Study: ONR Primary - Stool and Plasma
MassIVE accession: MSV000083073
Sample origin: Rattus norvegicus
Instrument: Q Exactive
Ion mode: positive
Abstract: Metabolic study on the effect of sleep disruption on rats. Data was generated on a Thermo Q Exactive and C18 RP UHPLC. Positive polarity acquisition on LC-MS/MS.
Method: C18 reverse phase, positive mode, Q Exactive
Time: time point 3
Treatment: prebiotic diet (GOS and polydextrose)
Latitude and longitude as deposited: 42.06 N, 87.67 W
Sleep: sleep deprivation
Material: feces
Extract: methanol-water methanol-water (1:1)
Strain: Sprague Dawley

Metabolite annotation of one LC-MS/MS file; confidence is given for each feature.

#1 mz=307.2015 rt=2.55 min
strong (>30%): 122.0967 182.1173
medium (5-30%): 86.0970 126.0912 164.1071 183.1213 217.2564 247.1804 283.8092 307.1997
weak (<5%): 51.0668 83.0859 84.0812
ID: Best ion formula, uncertain: C17H27N2O3+. Estimated probability 0.51.

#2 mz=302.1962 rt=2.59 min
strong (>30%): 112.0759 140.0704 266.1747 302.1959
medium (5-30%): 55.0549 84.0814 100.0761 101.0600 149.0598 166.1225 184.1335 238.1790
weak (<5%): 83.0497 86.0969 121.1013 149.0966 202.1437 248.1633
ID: Ion C15H28NO5+, likely [M+H]+ of C15H27NO5; structure open. Estimated probability 0.91.

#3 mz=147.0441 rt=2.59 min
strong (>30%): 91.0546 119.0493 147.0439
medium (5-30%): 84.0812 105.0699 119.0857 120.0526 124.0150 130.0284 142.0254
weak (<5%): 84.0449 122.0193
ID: Assigned ions: 119.0493 C8H7O+, 91.0546 C7H7+. Ion formula C9H7O2+; adduct and structure open. Estimated probability 1.00.

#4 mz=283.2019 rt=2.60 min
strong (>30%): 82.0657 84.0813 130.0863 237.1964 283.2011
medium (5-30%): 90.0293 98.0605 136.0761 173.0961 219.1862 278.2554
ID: Ion formula C15H27N2O3+; adduct and structure open. Likely class: Carboxylic acids and derivatives. Estimated probability 0.96.

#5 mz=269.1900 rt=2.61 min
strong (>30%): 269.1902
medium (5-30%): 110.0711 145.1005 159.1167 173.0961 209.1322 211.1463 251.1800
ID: Ion formula C19H25O+; adduct and structure open. Estimated probability 0.95.
Structure candidates for C19H24O [M+H]+, most likely first: C=C1C=CC2=CCC3C(CCC4(C)C(=O)CCC34)C2C1 (0.25); CC1=CC2=C3CCC(=O)C=C3CCC2C2CCCC12C (0.08); CC12CCC=CC1=CCC1C2=CCC2(C)C(=O)CCC12 (0.08); something else (0.59)

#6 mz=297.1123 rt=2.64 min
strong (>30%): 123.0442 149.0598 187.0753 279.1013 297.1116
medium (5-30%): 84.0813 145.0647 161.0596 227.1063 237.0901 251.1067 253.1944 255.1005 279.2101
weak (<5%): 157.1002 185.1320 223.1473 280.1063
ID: Main product ions: 279.1013 C18H15O3+, 187.0753 C12H11O2+, 149.0598 C9H9O2+, 123.0442 C7H7O2+. Ion formula C18H17O4+; adduct and structure open. Estimated probability 1.00.

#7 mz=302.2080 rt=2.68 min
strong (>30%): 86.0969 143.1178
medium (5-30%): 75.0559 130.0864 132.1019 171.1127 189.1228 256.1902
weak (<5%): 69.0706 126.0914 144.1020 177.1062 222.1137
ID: Assigned ions: 171.1127 C8H15N2O2+, 143.1178 C7H15N2O+, 86.0969 C5H12N+. Ion C14H28N3O4+, likely [M+H]+ of C14H27N3O4; structure open. Estimated probability 0.97.
Structure candidates for C14H27N3O4 [M+H]+, most likely first: Gly-Ile-Ile, CCC(C)C(NC(=O)C(NC(=O)CN)C(C)CC)C(=O)O (0.17); Gly-Leu-Ile, CCC(C)C(NC(=O)C(CC(C)C)NC(=O)CN)C(=O)O (0.05); Gly-Ile-Leu, CCC(C)C(NC(=O)CN)C(=O)NC(CC(C)C)C(=O)O (0.04); something else (0.74)

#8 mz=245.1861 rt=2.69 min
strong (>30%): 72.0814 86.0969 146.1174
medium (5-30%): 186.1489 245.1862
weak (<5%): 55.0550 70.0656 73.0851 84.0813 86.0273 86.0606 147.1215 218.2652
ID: Fragments: 86.0969 C5H12N+, 72.0814 C4H10N+. Ion C12H25N2O3+, likely [M+H]+ of C12H24N2O3; structure open. Estimated probability 0.99.
